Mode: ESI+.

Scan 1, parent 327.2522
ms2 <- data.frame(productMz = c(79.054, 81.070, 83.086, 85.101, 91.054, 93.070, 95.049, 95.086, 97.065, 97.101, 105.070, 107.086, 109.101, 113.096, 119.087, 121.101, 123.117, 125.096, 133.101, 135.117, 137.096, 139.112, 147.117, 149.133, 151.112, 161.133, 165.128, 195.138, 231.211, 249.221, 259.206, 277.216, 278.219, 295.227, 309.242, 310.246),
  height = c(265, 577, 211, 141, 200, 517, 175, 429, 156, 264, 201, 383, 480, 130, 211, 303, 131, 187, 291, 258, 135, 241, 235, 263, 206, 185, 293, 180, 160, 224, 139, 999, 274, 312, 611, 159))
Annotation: Ion C19H35O4+, likely [M+H]+ of C19H34O4; structure open. Retention time: 318 s.
Annotated peaks: 309.242 C19H33O3+ (H2O lost); 295.227 C18H31O3+ (CH4O lost); 277.216 C18H29O2+ (CH6O2 lost); 259.206 C18H27O+ (CH8O3 lost); 249.221 C17H29O+ (C2H6O3 lost); 231.211 C17H27+ (C2H8O4 lost); 195.138 C12H19O2+; 165.128 C11H17O+; 161.133 C12H17+; 151.112 C10H15O+; 149.133 C11H17+; 147.117 C11H15+; 139.112 C9H15O+; 137.096 C9H13O+; 135.117 C10H15+; 133.101 C10H13+; 125.096 C8H13O+; 123.117 C9H15+; 121.101 C9H13+; 113.096 C7H13O+; 109.101 C8H13+; 107.086 C8H11+; 105.070 C8H9+; 97.101 C7H13+; 97.065 C6H9O+; 95.086 C7H11+; 95.049 C6H7O+; 93.070 C7H9+; 91.054 C7H7+; 85.101 C6H13+; 83.086 C6H11+; 81.070 C6H9+; 79.054 C6H7+

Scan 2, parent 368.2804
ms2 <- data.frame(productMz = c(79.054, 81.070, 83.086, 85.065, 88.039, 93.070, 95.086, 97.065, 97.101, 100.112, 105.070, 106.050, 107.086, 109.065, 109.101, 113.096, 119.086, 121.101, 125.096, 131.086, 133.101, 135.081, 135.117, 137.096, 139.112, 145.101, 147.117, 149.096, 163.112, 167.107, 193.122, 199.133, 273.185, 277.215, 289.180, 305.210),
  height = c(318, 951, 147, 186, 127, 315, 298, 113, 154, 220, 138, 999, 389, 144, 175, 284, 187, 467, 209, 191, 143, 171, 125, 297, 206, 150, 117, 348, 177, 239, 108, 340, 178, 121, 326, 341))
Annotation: Composition C21H38NO4+; not identified further. Likely class: Carboxylic acids and derivatives. Retention time: 319 s.
Annotated peaks: 305.210 C19H29O3+ (C2H9NO lost); 277.215 C18H29O2+ (C3H9NO2 lost); 273.185 C18H25O2+ (C3H13NO2 lost); 199.133 C11H19O3+; 193.122 C12H17O2+; 167.107 C10H15O2+; 163.112 C11H15O+; 149.096 C10H13O+; 147.117 C11H15+; 145.101 C11H13+; 139.112 C9H15O+; 137.096 C9H13O+; 135.117 C10H15+; 135.081 C9H11O+; 133.101 C10H13+; 131.086 C10H11+; 125.096 C8H13O+; 121.101 C9H13+; 119.086 C9H11+; 113.096 C7H13O+; 109.101 C8H13+; 109.065 C7H9O+; 107.086 C8H11+; 106.050 C3H8NO3+; 105.070 C8H9+; 100.112 C6H14N+; 97.101 C7H13+; 97.065 C6H9O+; 95.086 C7H11+; 93.070 C7H9+; 88.039 C3H6NO2+; 85.065 C5H9O+; 83.086 C6H11+; 81.070 C6H9+; 79.054 C6H7+

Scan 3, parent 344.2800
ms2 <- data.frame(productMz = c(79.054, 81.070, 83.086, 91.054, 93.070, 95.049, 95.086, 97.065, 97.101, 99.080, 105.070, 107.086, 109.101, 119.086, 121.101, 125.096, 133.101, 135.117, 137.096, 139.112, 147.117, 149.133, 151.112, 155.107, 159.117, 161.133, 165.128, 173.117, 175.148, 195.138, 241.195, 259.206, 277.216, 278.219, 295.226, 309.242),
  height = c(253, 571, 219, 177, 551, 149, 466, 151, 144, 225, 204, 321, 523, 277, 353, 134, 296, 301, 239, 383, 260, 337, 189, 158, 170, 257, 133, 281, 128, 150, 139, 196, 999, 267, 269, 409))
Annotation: Ion C19H38NO4+, likely [M+NH4]+ of C19H34O4; structure open. Retention time: 317 s.
Annotated peaks: 309.242 C19H33O3+ (H2O + NH3 lost); 295.226 C18H31O3+ (CH7NO lost); 277.216 C18H29O2+ (CH9NO2 lost); 259.206 C18H27O+ (CH11NO3 lost); 241.195 C18H25+; 175.148 C13H19+; 173.117 C9H17O3+; 165.128 C11H17O+; 161.133 C12H17+; 159.117 C12H15+; 155.107 C9H15O2+; 151.112 C10H15O+; 149.133 C11H17+; 147.117 C11H15+; 139.112 C9H15O+; 137.096 C9H13O+; 135.117 C10H15+; 133.101 C10H13+; 125.096 C8H13O+; 121.101 C9H13+; 119.086 C9H11+; 109.101 C8H13+; 107.086 C8H11+; 105.070 C8H9+; 99.080 C6H11O+; 97.101 C7H13+; 97.065 C6H9O+; 95.086 C7H11+; 95.049 C6H7O+; 93.070 C7H9+; 91.054 C7H7+; 83.086 C6H11+; 81.070 C6H9+; 79.054 C6H7+

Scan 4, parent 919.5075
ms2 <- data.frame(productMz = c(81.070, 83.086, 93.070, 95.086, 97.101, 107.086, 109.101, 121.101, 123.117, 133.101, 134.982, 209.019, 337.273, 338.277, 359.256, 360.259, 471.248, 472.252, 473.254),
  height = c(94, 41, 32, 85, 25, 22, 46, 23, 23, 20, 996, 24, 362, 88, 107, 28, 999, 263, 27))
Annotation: Composition C44H82NaO14P2+; not identified further. Retention time: 314 s.
Annotated peaks: 471.248 C22H41NaO7P+; 359.256 C21H36NaO3+; 337.273 C21H37O3+; 134.982 CH5NaO4P+; 109.101 C8H13+; 95.086 C7H11+; 83.086 C6H11+; 81.070 C6H9+

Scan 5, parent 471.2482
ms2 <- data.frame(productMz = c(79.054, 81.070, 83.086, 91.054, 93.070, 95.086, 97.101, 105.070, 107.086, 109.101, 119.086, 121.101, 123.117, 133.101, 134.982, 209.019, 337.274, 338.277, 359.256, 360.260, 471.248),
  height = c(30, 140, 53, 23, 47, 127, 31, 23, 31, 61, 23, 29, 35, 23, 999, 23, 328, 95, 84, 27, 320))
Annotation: Ion C22H41NaO7P+, likely [M+Na]+ of C22H41O7P; structure open. Likely class: Glycerophospholipids. Retention time: 314 s.
Annotated peaks: 471.248 C22H41NaO7P+ precursor; 359.256 C21H36NaO3+; 337.274 C21H37O3+; 134.982 CH5NaO4P+; 109.101 C8H13+; 95.086 C7H11+; 93.070 C7H9+; 83.086 C6H11+; 81.070 C6H9+
Chance of each structure for C22H41O7P [M+Na]+: CCCCCC=CCC=CCCCCCCCC(=O)OCC(O)COP(=O)(O)OC (0.43); CCCCCC=CCC=CCCCCCCCC(=O)OC(CO)COP(=O)(O)OC (in silico) (0.06); something else (0.51)

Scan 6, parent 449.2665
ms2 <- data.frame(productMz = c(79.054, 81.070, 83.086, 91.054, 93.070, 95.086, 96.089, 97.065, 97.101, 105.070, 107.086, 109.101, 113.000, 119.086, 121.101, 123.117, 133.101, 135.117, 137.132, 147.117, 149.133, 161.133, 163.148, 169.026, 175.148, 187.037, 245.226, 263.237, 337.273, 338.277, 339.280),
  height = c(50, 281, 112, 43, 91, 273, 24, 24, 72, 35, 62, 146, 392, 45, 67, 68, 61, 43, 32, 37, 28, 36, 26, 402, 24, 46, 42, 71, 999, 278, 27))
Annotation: Ion C22H42O7P+, likely [M+H]+ of C22H41O7P; structure open. Retention time: 313 s.
Annotated peaks: 337.273 C21H37O3+; 263.237 C18H31O+; 245.226 C18H29+; 187.037 C4H12O6P+; 169.026 C4H10O5P+; 135.117 C10H15+; 133.101 C10H13+; 123.117 C9H15+; 121.101 C9H13+; 119.086 C9H11+; 113.000 CH6O4P+; 109.101 C8H13+; 107.086 C8H11+; 97.101 C7H13+; 95.086 C7H11+; 93.070 C7H9+; 91.054 C7H7+; 83.086 C6H11+; 81.070 C6H9+; 79.054 C6H7+
Chance of each structure for C22H41O7P [M+H]+: CCCCCC=CCC=CCCCCCCCC(=O)OCC(O)COP(=O)(O)OC (0.44); CCCCCC=CCC=CCCCCCCCC(=O)OC(CO)COP(=O)(O)OC (in silico) (0.05); something else (0.51)

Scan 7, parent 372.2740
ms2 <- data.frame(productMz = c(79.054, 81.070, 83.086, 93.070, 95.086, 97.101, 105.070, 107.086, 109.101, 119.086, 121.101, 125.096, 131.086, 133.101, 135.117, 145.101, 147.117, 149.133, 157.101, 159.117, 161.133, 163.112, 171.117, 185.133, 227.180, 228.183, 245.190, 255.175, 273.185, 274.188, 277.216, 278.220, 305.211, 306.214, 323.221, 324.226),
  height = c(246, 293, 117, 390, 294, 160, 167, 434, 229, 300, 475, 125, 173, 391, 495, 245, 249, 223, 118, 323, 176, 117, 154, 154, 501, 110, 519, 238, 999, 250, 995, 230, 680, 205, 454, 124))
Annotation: Ion C20H38NO5+, likely [M+NH4]+ of C20H34O5; structure open. Retention time: 313 s.
Annotated peaks: 323.221 C19H31O4+ (CH7NO lost); 305.211 C19H29O3+ (CH9NO2 lost); 277.216 C18H29O2+ (C2H9NO3 lost); 273.185 C18H25O2+ (C2H13NO3 lost); 255.175 C18H23O+; 245.190 C17H25O+; 227.180 C17H23+; 185.133 C14H17+; 171.117 C13H15+; 163.112 C11H15O+; 161.133 C12H17+; 159.117 C12H15+; 157.101 C12H13+; 149.133 C11H17+; 147.117 C11H15+; 145.101 C11H13+; 135.117 C10H15+; 133.101 C10H13+; 131.086 C10H11+; 125.096 C8H13O+; 121.101 C9H13+; 119.086 C9H11+; 109.101 C8H13+; 107.086 C8H11+; 105.070 C8H9+; 97.101 C7H13+; 95.086 C7H11+; 93.070 C7H9+; 83.086 C6H11+; 81.070 C6H9+; 79.054 C6H7+

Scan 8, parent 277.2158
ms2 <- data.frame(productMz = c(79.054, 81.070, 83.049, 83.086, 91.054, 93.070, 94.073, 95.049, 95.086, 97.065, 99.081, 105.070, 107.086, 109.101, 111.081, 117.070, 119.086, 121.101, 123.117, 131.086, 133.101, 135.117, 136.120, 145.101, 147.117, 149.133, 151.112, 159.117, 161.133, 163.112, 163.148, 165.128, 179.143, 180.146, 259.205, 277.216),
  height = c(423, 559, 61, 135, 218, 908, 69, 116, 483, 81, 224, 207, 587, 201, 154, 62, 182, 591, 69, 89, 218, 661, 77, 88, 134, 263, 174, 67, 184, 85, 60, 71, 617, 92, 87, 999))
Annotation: Composition C18H29O2+; not identified further. Retention time: 315 s.
Annotated peaks: 277.216 C18H29O2+ precursor; 259.205 C18H27O+ (H2O lost); 179.143 C12H19O+ (C6H10O lost); 165.128 C11H17O+; 163.148 C12H19+; 163.112 C11H15O+; 161.133 C12H17+; 159.117 C12H15+; 151.112 C10H15O+; 149.133 C11H17+; 147.117 C11H15+; 145.101 C11H13+; 135.117 C10H15+; 133.101 C10H13+; 131.086 C10H11+; 123.117 C9H15+; 121.101 C9H13+; 119.086 C9H11+; 117.070 C9H9+; 111.081 C7H11O+; 109.101 C8H13+; 107.086 C8H11+; 105.070 C8H9+; 99.081 C6H11O+; 97.065 C6H9O+; 95.086 C7H11+; 95.049 C6H7O+; 93.070 C7H9+; 91.054 C7H7+; 83.086 C6H11+; 83.049 C5H7O+; 81.070 C6H9+; 79.054 C6H7+

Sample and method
Organism: Zea mays with Bacillus subtilis
Acquired on: Q-Exactive
Preparation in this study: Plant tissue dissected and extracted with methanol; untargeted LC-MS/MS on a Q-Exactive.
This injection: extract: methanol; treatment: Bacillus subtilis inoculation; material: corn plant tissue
Dataset: Corn-Bacillus Interaction V
